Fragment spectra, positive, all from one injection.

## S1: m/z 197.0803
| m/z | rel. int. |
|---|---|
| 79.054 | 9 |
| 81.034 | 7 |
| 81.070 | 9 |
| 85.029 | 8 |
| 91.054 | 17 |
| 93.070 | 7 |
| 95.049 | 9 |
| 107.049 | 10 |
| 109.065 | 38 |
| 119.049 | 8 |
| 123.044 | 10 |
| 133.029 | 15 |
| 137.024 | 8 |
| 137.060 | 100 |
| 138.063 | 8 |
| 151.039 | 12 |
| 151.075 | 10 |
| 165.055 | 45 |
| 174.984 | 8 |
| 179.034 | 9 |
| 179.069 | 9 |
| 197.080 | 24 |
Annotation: Ion formula C10H13O4+; adduct and structure open. Retention time: 37 s.
Annotated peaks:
m/z 197.080 C10H13O4+ precursor
m/z 179.069 C10H11O3+ (H2O lost)
m/z 165.055 C9H9O3+ (CH4O lost)
m/z 151.075 C9H11O2+ (CH2O2 lost)
m/z 151.039 C8H7O3+ (C2H6O lost)
m/z 137.060 C8H9O2+ (C2H4O2 lost)
m/z 137.024 C7H5O3+ (C3H8O lost)
m/z 133.029 C8H5O2+ (C2H8O2 lost)
m/z 123.044 C7H7O2+ (C3H6O2 lost)
m/z 119.049 C8H7O+ (C2H6O3 lost)
m/z 109.065 C7H9O+ (C3H4O3 lost)
m/z 107.049 C7H7O+ (C3H6O3 lost)
m/z 95.049 C6H7O+
m/z 93.070 C7H9+
m/z 91.054 C7H7+
m/z 85.029 C4H5O2+
m/z 81.070 C6H9+
m/z 81.034 C5H5O+
m/z 79.054 C6H7+

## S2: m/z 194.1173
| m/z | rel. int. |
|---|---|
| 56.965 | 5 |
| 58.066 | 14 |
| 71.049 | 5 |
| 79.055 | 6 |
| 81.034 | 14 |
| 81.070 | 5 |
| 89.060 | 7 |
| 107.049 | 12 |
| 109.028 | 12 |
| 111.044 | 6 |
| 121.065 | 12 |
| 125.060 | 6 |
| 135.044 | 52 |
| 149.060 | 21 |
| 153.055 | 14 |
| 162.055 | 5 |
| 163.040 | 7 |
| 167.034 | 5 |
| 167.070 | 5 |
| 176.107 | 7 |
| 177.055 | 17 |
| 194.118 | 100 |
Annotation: Ion formula C11H16NO2+; adduct and structure open. Retention time: 41 s.
Candidates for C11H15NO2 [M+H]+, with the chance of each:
3,4-Methylenedioxy-N-methylamphetamine (MDMA), CNC(C)Cc1ccc2c(c1)OCO2 14%
not listed 86%
Annotated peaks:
m/z 194.118 C11H16NO2+ precursor
m/z 176.107 C11H14NO+ (H2O lost)
m/z 149.060 C9H9O2+ (C2H7N lost)
m/z 135.044 C8H7O2+ (C3H9N lost)
m/z 125.060 C7H9O2+ (C4H7N lost)
m/z 121.065 C8H9O+ (C3H7NO lost)
m/z 111.044 C6H7O2+ (C5H9N lost)
m/z 109.028 C6H5O2+ (C5H11N lost)
m/z 107.049 C7H7O+ (C4H9NO lost)
m/z 81.070 C6H9+
m/z 81.034 C5H5O+
m/z 79.055 C6H7+
m/z 71.049 C4H7O+
m/z 58.066 C3H8N+

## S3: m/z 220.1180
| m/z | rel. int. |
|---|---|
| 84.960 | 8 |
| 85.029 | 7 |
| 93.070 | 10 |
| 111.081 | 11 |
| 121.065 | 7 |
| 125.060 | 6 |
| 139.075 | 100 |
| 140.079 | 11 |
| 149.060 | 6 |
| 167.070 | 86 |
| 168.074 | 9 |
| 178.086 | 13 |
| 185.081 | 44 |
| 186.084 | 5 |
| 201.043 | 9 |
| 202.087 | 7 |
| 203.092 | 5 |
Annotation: Likely formula C9H14O5 ([M+NH4]+, ion C9H18NO5+). Retention time: 43 s.
Candidates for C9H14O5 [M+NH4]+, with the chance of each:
4-oxononanedioic acid, O=C(O)CCCCC(=O)CCC(=O)O 6%
5-oxononanedioic acid, O=C(O)CCCC(=O)CCCC(=O)O 5%
not listed 89%
Annotated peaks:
m/z 203.092 C9H15O5+ (NH3 lost)
m/z 185.081 C9H13O4+ (H2O + NH3 lost)
m/z 167.070 C9H11O3+ (2 H2O + NH3 lost)
m/z 149.060 C9H9O2+ (H9NO3 lost)
m/z 139.075 C8H11O2+ (CH7NO3 lost)
m/z 125.060 C7H9O2+ (C2H9NO3 lost)
m/z 121.065 C8H9O+ (CH9NO4 lost)
m/z 111.081 C7H11O+
m/z 93.070 C7H9+
m/z 85.029 C4H5O2+

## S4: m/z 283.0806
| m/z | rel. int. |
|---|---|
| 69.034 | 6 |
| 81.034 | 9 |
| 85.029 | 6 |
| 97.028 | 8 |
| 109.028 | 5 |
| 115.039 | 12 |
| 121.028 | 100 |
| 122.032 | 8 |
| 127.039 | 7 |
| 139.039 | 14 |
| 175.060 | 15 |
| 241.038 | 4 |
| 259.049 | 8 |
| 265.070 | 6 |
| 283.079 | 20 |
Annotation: Ion formula C13H15O7+; adduct and structure open. Retention time: 45 s.
Annotated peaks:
m/z 283.079 C13H15O7+ precursor
m/z 265.070 C13H13O6+ (H2O lost)
m/z 175.060 C7H11O5+
m/z 139.039 C7H7O3+
m/z 127.039 C6H7O3+
m/z 121.028 C7H5O2+
m/z 115.039 C5H7O3+
m/z 109.028 C6H5O2+
m/z 97.028 C5H5O2+
m/z 85.029 C4H5O2+
m/z 81.034 C5H5O+
m/z 69.034 C4H5O+

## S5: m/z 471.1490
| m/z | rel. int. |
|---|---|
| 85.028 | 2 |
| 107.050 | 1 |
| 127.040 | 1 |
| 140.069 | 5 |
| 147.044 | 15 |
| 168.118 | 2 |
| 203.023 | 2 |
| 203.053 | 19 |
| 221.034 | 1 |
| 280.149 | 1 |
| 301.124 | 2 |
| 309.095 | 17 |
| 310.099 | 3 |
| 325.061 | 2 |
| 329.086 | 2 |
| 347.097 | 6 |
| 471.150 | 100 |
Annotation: Likely formula C19H28O12 ([M+Na]+, ion C19H28NaO12+). Likely class: Organooxygen compounds. Retention time: 49 s.
Annotated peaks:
m/z 471.150 C19H28NaO12+ precursor
m/z 347.097 C14H19O10+
m/z 309.095 C13H18NaO7+
m/z 203.053 C6H12NaO6+
m/z 147.044 C9H7O2+
m/z 127.040 C6H7O3+
m/z 85.028 C4H5O2+

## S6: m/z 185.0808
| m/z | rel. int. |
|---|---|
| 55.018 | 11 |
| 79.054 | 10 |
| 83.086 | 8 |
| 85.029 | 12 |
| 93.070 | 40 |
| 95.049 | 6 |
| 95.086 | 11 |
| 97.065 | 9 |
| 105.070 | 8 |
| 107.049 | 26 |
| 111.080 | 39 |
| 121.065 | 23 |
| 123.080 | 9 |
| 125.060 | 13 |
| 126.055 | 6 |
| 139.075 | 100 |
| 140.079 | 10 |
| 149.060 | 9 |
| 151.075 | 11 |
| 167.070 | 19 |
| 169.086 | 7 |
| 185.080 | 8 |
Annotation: Level 3: related to the [M+H]+ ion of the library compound, C=C1C(=O)OC2C1CC=C(C)C1C(=O)C=C(CO)C12, with -C6H4 (-76.0313 Da). So [M+H]+ of C9H12O4. The scaffold is a hypothesis. Retention time: 50 s.
Annotated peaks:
m/z 185.080 C9H13O4+ precursor
m/z 167.070 C9H11O3+ (H2O lost)
m/z 149.060 C9H9O2+ (2 H2O lost)
m/z 139.075 C8H11O2+ (CH2O2 lost)
m/z 125.060 C7H9O2+ (C2H4O2 lost)
m/z 121.065 C8H9O+ (CH2O2 + H2O lost)
m/z 111.080 C7H11O+ (C2H2O3 lost)
m/z 107.049 C7H7O+ (C2H6O3 lost)
m/z 105.070 C8H9+ (CH4O4 lost)
m/z 97.065 C6H9O+ (C3H4O3 lost)
m/z 95.049 C6H7O+ (C3H6O3 lost)
m/z 93.070 C7H9+ (C2H4O4 lost)
m/z 83.086 C6H11+
m/z 79.054 C6H7+

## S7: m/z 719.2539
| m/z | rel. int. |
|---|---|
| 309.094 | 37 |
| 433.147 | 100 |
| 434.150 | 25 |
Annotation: No confident match or formula. Retention time: 51 s.

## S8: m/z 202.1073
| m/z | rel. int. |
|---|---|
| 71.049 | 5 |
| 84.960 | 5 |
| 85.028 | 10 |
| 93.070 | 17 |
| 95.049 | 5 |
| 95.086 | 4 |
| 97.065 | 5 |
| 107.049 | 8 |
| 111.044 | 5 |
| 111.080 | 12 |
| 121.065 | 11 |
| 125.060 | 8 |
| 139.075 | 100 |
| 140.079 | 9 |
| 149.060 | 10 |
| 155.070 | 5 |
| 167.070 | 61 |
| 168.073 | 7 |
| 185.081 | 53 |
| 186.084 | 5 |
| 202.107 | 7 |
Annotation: Likely formula C9H12O4 ([M+NH4]+, ion C9H16NO4+). Retention time: 53 s.
Candidates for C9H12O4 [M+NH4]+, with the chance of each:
6-(5-oxooxolan-2-yl)oxan-2-one, O=C1CCCC(C2CCC(=O)O2)O1 7%
CC1(C2CCC(=O)O2)CCC(=O)O1 (in silico) 3%
not listed 90%
Annotated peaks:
m/z 202.107 C9H16NO4+ precursor
m/z 185.081 C9H13O4+ (NH3 lost)
m/z 167.070 C9H11O3+ (H2O + NH3 lost)
m/z 155.070 C8H11O3+ (CH5NO lost)
m/z 149.060 C9H9O2+ (2 H2O + NH3 lost)
m/z 139.075 C8H11O2+ (CH5NO2 lost)
m/z 125.060 C7H9O2+ (C2H7NO2 lost)
m/z 121.065 C8H9O+ (CH7NO3 lost)
m/z 111.080 C7H11O+ (C2H5NO3 lost)
m/z 111.044 C6H7O2+ (C3H9NO2 lost)
m/z 107.049 C7H7O+ (C2H9NO3 lost)
m/z 97.065 C6H9O+
m/z 95.086 C7H11+
m/z 95.049 C6H7O+
m/z 93.070 C7H9+
m/z 85.028 C4H5O2+
m/z 71.049 C4H7O+

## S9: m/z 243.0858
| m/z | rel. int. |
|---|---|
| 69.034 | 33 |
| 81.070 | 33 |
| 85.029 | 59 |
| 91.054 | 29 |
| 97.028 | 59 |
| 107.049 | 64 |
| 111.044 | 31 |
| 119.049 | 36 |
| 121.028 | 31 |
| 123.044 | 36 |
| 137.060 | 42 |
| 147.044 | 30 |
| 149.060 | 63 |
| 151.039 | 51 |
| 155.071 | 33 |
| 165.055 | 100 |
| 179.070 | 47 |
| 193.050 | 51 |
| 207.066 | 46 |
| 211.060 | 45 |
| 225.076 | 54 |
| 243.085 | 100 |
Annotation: Likely formula C11H14O6 ([M+H]+, ion C11H15O6+). Retention time: 56 s.
Candidates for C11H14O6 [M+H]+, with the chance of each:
COC(=O)C1=COC2OCC3(O)C(O)CC1C23 13%
COC(=O)C1=COC(O)C2C1CC1COC12O 10%
COC(=O)C1=COC(O)C2C1C(O)C1OC12C 7%
COC(=O)C1=COC(O)C2C(C)OC(=O)CC12 4%
not listed 66%
Annotated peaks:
m/z 243.085 C11H15O6+ precursor
m/z 225.076 C11H13O5+ (H2O lost)
m/z 211.060 C10H11O5+ (CH4O lost)
m/z 207.066 C11H11O4+ (2 H2O lost)
m/z 193.050 C10H9O4+ (CH6O2 lost)
m/z 179.070 C10H11O3+ (CH2O2 + H2O lost)
m/z 165.055 C9H9O3+ (C2H6O3 lost)
m/z 155.071 C8H11O3+ (C3H4O3 lost)
m/z 151.039 C8H7O3+ (C3H8O3 lost)
m/z 149.060 C9H9O2+ (C2H6O4 lost)
m/z 147.044 C9H7O2+ (C2H8O4 lost)
m/z 137.060 C8H9O2+
m/z 123.044 C7H7O2+
m/z 121.028 C7H5O2+
m/z 119.049 C8H7O+
m/z 111.044 C6H7O2+
m/z 107.049 C7H7O+
m/z 97.028 C5H5O2+
m/z 91.054 C7H7+
m/z 85.029 C4H5O2+
m/z 81.070 C6H9+
m/z 69.034 C4H5O+

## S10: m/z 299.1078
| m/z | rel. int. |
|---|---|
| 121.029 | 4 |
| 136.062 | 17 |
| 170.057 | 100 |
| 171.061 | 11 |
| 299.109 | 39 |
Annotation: Unassigned. Retention time: 58 s.

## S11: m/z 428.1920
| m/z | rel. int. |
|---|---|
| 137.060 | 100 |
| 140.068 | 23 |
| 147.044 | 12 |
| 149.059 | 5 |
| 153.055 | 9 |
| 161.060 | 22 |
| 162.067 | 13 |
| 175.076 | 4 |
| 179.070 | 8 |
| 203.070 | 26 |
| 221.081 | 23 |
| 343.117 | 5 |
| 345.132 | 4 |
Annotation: Likely formula C20H26O9 ([M+NH4]+, ion C20H30NO9+). Retention time: 60 s.
Candidates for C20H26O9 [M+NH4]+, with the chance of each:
COc1cc(C(O)C(CO)Oc2ccc(C(O)C(O)CO)cc2OC)ccc1O 49%
not listed 51%
Annotated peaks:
m/z 345.132 C19H21O6+ (CH9NO3 lost)
m/z 343.117 C19H19O6+ (CH11NO3 lost)
m/z 221.081 C12H13O4+
m/z 203.070 C12H11O3+
m/z 179.070 C10H11O3+
m/z 175.076 C11H11O2+
m/z 162.067 C10H10O2+•
m/z 161.060 C10H9O2+
m/z 153.055 C8H9O3+
m/z 149.059 C9H9O2+
m/z 147.044 C9H7O2+
m/z 137.060 C8H9O2+

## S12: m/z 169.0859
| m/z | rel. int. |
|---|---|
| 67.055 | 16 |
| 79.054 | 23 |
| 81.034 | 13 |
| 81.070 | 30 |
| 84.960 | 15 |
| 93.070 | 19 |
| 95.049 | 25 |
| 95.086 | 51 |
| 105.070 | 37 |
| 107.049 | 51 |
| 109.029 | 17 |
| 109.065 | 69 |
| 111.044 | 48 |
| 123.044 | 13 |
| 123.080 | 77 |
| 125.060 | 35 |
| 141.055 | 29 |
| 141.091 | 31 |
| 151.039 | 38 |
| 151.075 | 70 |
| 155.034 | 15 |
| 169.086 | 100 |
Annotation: Ion formula C9H13O3+; adduct and structure open. Retention time: 61 s.
Annotated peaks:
m/z 169.086 C9H13O3+ precursor
m/z 151.075 C9H11O2+ (H2O lost)
m/z 141.091 C8H13O2+ (CO lost)
m/z 141.055 C7H9O3+ (C2H4 lost)
m/z 125.060 C7H9O2+ (C2H4O lost)
m/z 123.080 C8H11O+ (CH2O2 lost)
m/z 123.044 C7H7O2+ (C2H6O lost)
m/z 111.044 C6H7O2+ (C3H6O lost)
m/z 109.065 C7H9O+ (C2H4O2 lost)
m/z 109.029 C6H5O2+ (C3H8O lost)
m/z 107.049 C7H7O+ (C2H6O2 lost)
m/z 105.070 C8H9+ (CH2O2 + H2O lost)
m/z 95.086 C7H11+ (C2H2O3 lost)
m/z 95.049 C6H7O+ (C3H6O2 lost)
m/z 93.070 C7H9+ (C2H4O3 lost)
m/z 81.070 C6H9+ (C3H4O3 lost)
m/z 81.034 C5H5O+ (C4H8O2 lost)
m/z 79.054 C6H7+ (C3H6O3 lost)
m/z 67.055 C5H7+

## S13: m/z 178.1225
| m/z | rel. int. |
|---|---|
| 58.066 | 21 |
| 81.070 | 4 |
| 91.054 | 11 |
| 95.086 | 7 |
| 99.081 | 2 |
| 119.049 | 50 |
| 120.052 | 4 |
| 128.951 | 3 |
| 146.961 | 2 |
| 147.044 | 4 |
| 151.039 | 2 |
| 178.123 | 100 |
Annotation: Ion formula C11H16NO+; adduct and structure open. Retention time: 65 s.
Candidates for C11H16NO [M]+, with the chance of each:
(3-formylphenyl)methyl-trimethylazanium, C[N+](C)(C)Cc1cccc(C=O)c1 34%
(2-formylphenyl)methyl-trimethylazanium, C[N+](C)(C)Cc1ccccc1C=O 27%
trimethyl(phenacyl)azanium, C[N+](C)(C)CC(=O)c1ccccc1 16%
(4-formylphenyl)methyl-trimethylazanium, C[N+](C)(C)Cc1ccc(C=O)cc1 4%
not listed 19%
Annotated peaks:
m/z 178.123 C11H16NO+ precursor
m/z 119.049 C8H7O+ (C3H9N lost)
m/z 99.081 C6H11O+ (C5H5N lost)
m/z 95.086 C7H11+ (C4H5NO lost)
m/z 91.054 C7H7+ (C4H9NO lost)
m/z 81.070 C6H9+ (C5H7NO lost)
m/z 58.066 C3H8N+

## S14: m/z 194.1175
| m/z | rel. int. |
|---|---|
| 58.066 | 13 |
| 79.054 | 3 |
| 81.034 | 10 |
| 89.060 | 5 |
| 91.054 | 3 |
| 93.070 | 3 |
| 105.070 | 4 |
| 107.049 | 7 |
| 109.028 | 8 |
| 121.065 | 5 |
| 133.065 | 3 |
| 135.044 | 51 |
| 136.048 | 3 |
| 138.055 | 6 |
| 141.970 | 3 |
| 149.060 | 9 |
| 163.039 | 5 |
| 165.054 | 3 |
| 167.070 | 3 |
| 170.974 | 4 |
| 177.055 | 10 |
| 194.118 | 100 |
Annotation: Ion formula C11H16NO2+; adduct and structure open. Retention time: 67 s.
Candidates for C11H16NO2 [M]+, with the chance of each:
(4-carboxyphenyl)methyl-trimethylazanium, C[N+](C)(C)Cc1ccc(C(=O)O)cc1 30%
(3-carboxyphenyl)methyl-trimethylazanium, C[N+](C)(C)Cc1cccc(C(=O)O)c1 4%
not listed 66%
Annotated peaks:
m/z 194.118 C11H16NO2+ precursor
m/z 149.060 C9H9O2+ (C2H7N lost)
m/z 138.055 C7H8NO2+ (C4H8 lost)
m/z 135.044 C8H7O2+ (C3H9N lost)
m/z 133.065 C9H9O+ (C2H7NO lost)
m/z 121.065 C8H9O+ (C3H7NO lost)
m/z 109.028 C6H5O2+ (C5H11N lost)
m/z 107.049 C7H7O+ (C4H9NO lost)
m/z 105.070 C8H9+ (C3H7NO2 lost)
m/z 93.070 C7H9+
m/z 91.054 C7H7+
m/z 81.034 C5H5O+
m/z 79.054 C6H7+
m/z 58.066 C3H8N+

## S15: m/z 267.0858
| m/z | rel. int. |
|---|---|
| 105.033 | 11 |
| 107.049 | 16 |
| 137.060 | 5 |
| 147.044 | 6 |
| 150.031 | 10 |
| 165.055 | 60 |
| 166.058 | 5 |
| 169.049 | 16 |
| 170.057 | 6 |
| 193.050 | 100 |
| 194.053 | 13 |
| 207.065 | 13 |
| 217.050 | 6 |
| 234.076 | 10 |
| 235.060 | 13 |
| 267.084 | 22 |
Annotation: Likely formula C13H14O6 ([M+H]+, ion C13H15O6+). Retention time: 69 s.
Candidates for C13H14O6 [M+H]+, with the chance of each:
COC(=O)CC1OC(=O)c2c(OC)cc(OC)cc21 8%
COC(=O)CC1OC(=O)c2c1ccc(OC)c2OC (in silico) 6%
not listed 86%
Annotated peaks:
m/z 267.084 C13H15O6+ precursor
m/z 235.060 C12H11O5+ (CH4O lost)
m/z 217.050 C12H9O4+ (CH6O2 lost)
m/z 207.065 C11H11O4+ (C2H4O2 lost)
m/z 193.050 C10H9O4+ (C3H6O2 lost)
m/z 169.049 C8H9O4+ (C5H6O2 lost)
m/z 165.055 C9H9O3+
m/z 147.044 C9H7O2+
m/z 137.060 C8H9O2+
m/z 107.049 C7H7O+
m/z 105.033 C7H5O+

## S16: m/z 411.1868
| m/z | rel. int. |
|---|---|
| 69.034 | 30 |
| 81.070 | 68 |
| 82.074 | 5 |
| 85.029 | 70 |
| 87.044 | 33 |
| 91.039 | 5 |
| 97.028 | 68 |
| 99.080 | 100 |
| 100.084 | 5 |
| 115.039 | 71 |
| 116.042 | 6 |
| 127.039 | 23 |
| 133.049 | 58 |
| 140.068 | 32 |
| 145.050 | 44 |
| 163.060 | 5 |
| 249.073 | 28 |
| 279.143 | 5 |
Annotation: Ion formula C17H31O11+; adduct and structure open. Likely class: Fatty Acyls. Retention time: 70 s.
Annotated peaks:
m/z 279.143 C12H23O7+
m/z 163.060 C6H11O5+
m/z 145.050 C6H9O4+
m/z 133.049 C5H9O4+
m/z 127.039 C6H7O3+
m/z 115.039 C5H7O3+
m/z 99.080 C6H11O+
m/z 97.028 C5H5O2+
m/z 91.039 C3H7O3+
m/z 87.044 C4H7O2+
m/z 85.029 C4H5O2+
m/z 81.070 C6H9+
m/z 69.034 C4H5O+

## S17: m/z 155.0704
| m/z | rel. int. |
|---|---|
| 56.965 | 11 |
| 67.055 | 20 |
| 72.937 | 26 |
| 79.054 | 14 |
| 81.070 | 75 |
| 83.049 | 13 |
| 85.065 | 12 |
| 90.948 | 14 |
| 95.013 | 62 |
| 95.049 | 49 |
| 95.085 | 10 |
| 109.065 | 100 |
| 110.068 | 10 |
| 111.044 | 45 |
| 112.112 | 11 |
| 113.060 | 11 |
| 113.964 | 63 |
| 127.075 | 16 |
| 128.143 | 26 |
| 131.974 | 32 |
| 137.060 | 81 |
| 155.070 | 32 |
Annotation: Ion formula C8H11O3+; adduct and structure open. Retention time: 75 s.
Annotated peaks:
m/z 155.070 C8H11O3+ precursor
m/z 137.060 C8H9O2+ (H2O lost)
m/z 127.075 C7H11O2+ (CO lost)
m/z 113.060 C6H9O2+ (C2H2O lost)
m/z 111.044 C6H7O2+ (C2H4O lost)
m/z 109.065 C7H9O+ (CH2O2 lost)
m/z 95.049 C6H7O+ (C2H4O2 lost)
m/z 95.013 C5H3O2+ (C3H8O lost)
m/z 85.065 C5H9O+ (C3H2O2 lost)
m/z 83.049 C5H7O+ (C3H4O2 lost)
m/z 81.070 C6H9+ (C2H2O3 lost)
m/z 79.054 C6H7+ (C2H4O3 lost)
m/z 67.055 C5H7+ (C3H4O3 lost)

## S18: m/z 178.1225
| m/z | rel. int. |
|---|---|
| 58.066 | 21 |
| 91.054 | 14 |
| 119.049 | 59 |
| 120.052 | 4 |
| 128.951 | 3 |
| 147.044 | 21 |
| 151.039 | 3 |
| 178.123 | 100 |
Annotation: Ion formula C11H16NO+; adduct and structure open. Retention time: 76 s.
Candidates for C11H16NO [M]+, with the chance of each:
(2-formylphenyl)methyl-trimethylazanium, C[N+](C)(C)Cc1ccccc1C=O 16%
trimethyl(phenacyl)azanium, C[N+](C)(C)CC(=O)c1ccccc1 9%
(3-formylphenyl)methyl-trimethylazanium, C[N+](C)(C)Cc1cccc(C=O)c1 6%
not listed 69%
Annotated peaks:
m/z 178.123 C11H16NO+ precursor
m/z 119.049 C8H7O+ (C3H9N lost)
m/z 91.054 C7H7+ (C4H9NO lost)
m/z 58.066 C3H8N+

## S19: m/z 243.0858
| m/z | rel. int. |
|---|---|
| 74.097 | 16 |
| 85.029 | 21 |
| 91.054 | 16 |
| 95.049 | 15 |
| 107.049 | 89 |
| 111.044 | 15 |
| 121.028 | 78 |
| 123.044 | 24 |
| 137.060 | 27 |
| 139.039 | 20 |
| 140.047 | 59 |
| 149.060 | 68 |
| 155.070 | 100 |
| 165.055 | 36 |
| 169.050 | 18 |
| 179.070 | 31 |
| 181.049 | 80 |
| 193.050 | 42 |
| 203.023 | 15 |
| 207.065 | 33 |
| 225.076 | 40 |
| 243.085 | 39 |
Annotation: Likely formula C11H14O6 ([M+H]+, ion C11H15O6+). Likely class: Organooxygen compounds. Retention time: 77 s.
Candidates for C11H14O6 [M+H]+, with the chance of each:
2,3-dihydroxy-1-(4-hydroxy-3,5-dimethoxyphenyl)propan-1-one, COc1cc(C(=O)C(O)CO)cc(OC)c1O 48%
methyl 2-hydroxy-2-(4-hydroxy-3,5-dimethoxyphenyl)acetate, COC(=O)C(O)c1cc(OC)c(O)c(OC)c1 4%
not listed 48%
Annotated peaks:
m/z 243.085 C11H15O6+ precursor
m/z 225.076 C11H13O5+ (H2O lost)
m/z 207.065 C11H11O4+ (2 H2O lost)
m/z 193.050 C10H9O4+ (CH6O2 lost)
m/z 181.049 C9H9O4+ (C2H6O2 lost)
m/z 179.070 C10H11O3+ (CH2O2 + H2O lost)
m/z 169.050 C8H9O4+ (C3H6O2 lost)
m/z 165.055 C9H9O3+ (C2H6O3 lost)
m/z 155.070 C8H11O3+ (C3H4O3 lost)
m/z 149.060 C9H9O2+ (C2H6O4 lost)
m/z 140.047 C7H8O3+•
m/z 139.039 C7H7O3+
m/z 137.060 C8H9O2+
m/z 123.044 C7H7O2+
m/z 121.028 C7H5O2+
m/z 111.044 C6H7O2+
m/z 107.049 C7H7O+
m/z 95.049 C6H7O+
m/z 91.054 C7H7+
m/z 85.029 C4H5O2+

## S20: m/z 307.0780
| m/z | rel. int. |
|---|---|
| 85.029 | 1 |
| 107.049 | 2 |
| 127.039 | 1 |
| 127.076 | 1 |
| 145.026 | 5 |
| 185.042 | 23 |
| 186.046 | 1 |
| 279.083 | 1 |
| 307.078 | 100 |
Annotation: Likely formula C13H16O7 ([M+Na]+, ion C13H16NaO7+). Likely class: Organooxygen compounds. Retention time: 77 s.
Candidates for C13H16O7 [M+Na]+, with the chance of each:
Benzoyl-beta-D-glucoside, O=C(OC1OC(CO)C(O)C(O)C1O)c1ccccc1 28%
Helicin, O=Cc1ccccc1OC1OC(CO)C(O)C(O)C1O 21%
Helicid, O=Cc1ccc(OC2OC(CO)C(O)C(O)C2O)cc1 4%
not listed 47%
Annotated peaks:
m/z 307.078 C13H16NaO7+ precursor
m/z 279.083 C12H16NaO6+ (CO lost)
m/z 185.042 C6H10NaO5+
m/z 145.026 C7H6NaO2+
m/z 127.076 C7H11O2+
m/z 127.039 C6H7O3+
m/z 107.049 C7H7O+
m/z 85.029 C4H5O2+

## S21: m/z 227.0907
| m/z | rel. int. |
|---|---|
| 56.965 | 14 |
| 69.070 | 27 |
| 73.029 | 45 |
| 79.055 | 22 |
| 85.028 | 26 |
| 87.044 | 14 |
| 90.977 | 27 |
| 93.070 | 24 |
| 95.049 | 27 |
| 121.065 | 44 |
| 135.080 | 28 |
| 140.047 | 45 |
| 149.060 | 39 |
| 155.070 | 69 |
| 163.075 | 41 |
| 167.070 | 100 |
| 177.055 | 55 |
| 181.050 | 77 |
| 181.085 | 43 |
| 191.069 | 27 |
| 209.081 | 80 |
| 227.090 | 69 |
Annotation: Ion formula C11H15O5+; adduct and structure open. Likely class: Organooxygen compounds. Retention time: 82 s.
Annotated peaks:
m/z 227.090 C11H15O5+ precursor
m/z 209.081 C11H13O4+ (H2O lost)
m/z 191.069 C11H11O3+ (2 H2O lost)
m/z 181.085 C10H13O3+ (CH2O2 lost)
m/z 181.050 C9H9O4+ (C2H6O lost)
m/z 177.055 C10H9O3+ (CH6O2 lost)
m/z 167.070 C9H11O3+ (C2H4O2 lost)
m/z 163.075 C10H11O2+ (CH2O2 + H2O lost)
m/z 155.070 C8H11O3+ (C3H4O2 lost)
m/z 149.060 C9H9O2+ (C2H6O3 lost)
m/z 140.047 C7H8O3+•
m/z 135.080 C9H11O+ (C2H4O4 lost)
m/z 121.065 C8H9O+
m/z 95.049 C6H7O+
m/z 93.070 C7H9+
m/z 87.044 C4H7O2+
m/z 85.028 C4H5O2+
m/z 79.055 C6H7+
m/z 73.029 C3H5O2+
m/z 69.070 C5H9+

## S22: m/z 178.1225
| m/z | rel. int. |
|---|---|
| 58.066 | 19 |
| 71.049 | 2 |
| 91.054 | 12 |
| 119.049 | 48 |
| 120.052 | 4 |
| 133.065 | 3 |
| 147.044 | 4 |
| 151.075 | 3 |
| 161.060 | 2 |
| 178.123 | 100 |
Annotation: Ion formula C11H16NO+; adduct and structure open. Retention time: 86 s.
Candidates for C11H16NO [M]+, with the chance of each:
(3-formylphenyl)methyl-trimethylazanium, C[N+](C)(C)Cc1cccc(C=O)c1 34%
(2-formylphenyl)methyl-trimethylazanium, C[N+](C)(C)Cc1ccccc1C=O 27%
trimethyl(phenacyl)azanium, C[N+](C)(C)CC(=O)c1ccccc1 16%
(4-formylphenyl)methyl-trimethylazanium, C[N+](C)(C)Cc1ccc(C=O)cc1 4%
not listed 19%
Annotated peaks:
m/z 178.123 C11H16NO+ precursor
m/z 133.065 C9H9O+ (C2H7N lost)
m/z 119.049 C8H7O+ (C3H9N lost)
m/z 91.054 C7H7+ (C4H9NO lost)
m/z 71.049 C4H7O+
m/z 58.066 C3H8N+

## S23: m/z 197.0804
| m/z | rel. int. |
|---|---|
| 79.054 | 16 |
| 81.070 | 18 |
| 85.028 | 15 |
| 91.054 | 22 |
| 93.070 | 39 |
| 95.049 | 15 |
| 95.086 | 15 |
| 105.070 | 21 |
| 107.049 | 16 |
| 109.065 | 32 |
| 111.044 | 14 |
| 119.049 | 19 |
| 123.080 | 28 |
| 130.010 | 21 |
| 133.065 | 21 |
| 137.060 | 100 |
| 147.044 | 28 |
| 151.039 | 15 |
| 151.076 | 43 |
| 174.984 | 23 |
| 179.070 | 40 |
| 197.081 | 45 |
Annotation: Ion formula C10H13O4+; adduct and structure open. Retention time: 91 s.
Annotated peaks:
m/z 197.081 C10H13O4+ precursor
m/z 179.070 C10H11O3+ (H2O lost)
m/z 151.076 C9H11O2+ (CH2O2 lost)
m/z 151.039 C8H7O3+ (C2H6O lost)
m/z 147.044 C9H7O2+ (CH6O2 lost)
m/z 137.060 C8H9O2+ (C2H4O2 lost)
m/z 133.065 C9H9O+ (CH2O2 + H2O lost)
m/z 123.080 C8H11O+ (C2H2O3 lost)
m/z 119.049 C8H7O+ (C2H6O3 lost)
m/z 111.044 C6H7O2+ (C4H6O2 lost)
m/z 109.065 C7H9O+ (C3H4O3 lost)
m/z 107.049 C7H7O+ (C3H6O3 lost)
m/z 105.070 C8H9+ (C2H4O4 lost)
m/z 95.086 C7H11+
m/z 95.049 C6H7O+
m/z 93.070 C7H9+
m/z 91.054 C7H7+
m/z 85.028 C4H5O2+
m/z 81.070 C6H9+
m/z 79.054 C6H7+

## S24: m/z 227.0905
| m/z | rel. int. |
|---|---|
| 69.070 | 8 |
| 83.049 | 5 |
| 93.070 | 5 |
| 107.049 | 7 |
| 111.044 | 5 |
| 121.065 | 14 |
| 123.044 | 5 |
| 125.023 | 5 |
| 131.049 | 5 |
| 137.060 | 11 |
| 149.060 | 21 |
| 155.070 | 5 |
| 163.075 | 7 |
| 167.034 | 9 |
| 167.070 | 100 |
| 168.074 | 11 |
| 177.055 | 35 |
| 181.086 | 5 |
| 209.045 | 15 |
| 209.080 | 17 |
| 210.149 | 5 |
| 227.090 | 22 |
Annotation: Likely formula C11H14O5 ([M+H]+, ion C11H15O5+). Retention time: 92 s.
Annotated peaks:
m/z 227.090 C11H15O5+ precursor
m/z 209.080 C11H13O4+ (H2O lost)
m/z 181.086 C10H13O3+ (CH2O2 lost)
m/z 177.055 C10H9O3+ (CH6O2 lost)
m/z 167.070 C9H11O3+ (C2H4O2 lost)
m/z 167.034 C8H7O4+ (C3H8O lost)
m/z 163.075 C10H11O2+ (CH2O2 + H2O lost)
m/z 155.070 C8H11O3+ (C3H4O2 lost)
m/z 149.060 C9H9O2+ (C2H6O3 lost)
m/z 137.060 C8H9O2+ (C3H6O3 lost)
m/z 131.049 C9H7O+ (C2H8O4 lost)
m/z 125.023 C6H5O3+
m/z 123.044 C7H7O2+
m/z 121.065 C8H9O+
m/z 111.044 C6H7O2+
m/z 107.049 C7H7O+
m/z 93.070 C7H9+
m/z 83.049 C5H7O+
m/z 69.070 C5H9+

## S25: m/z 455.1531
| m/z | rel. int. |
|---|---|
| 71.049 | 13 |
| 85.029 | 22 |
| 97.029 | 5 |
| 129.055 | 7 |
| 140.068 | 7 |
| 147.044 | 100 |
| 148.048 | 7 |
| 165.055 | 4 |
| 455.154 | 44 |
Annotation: Ion formula C21H27O11+; adduct and structure open. Retention time: 92 s.
Annotated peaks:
m/z 455.154 C21H27O11+ precursor
m/z 165.055 C9H9O3+
m/z 147.044 C9H7O2+
m/z 129.055 C6H9O3+
m/z 97.029 C5H5O2+
m/z 85.029 C4H5O2+
m/z 71.049 C4H7O+

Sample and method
Source: Mus musculus
Instrument: Q Exactive
Preparation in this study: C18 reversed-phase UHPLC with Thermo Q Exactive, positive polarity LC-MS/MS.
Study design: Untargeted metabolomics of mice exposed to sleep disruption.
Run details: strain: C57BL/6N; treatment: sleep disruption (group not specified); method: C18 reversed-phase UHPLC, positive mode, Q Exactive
Study: ONR MouseStudy
MassIVE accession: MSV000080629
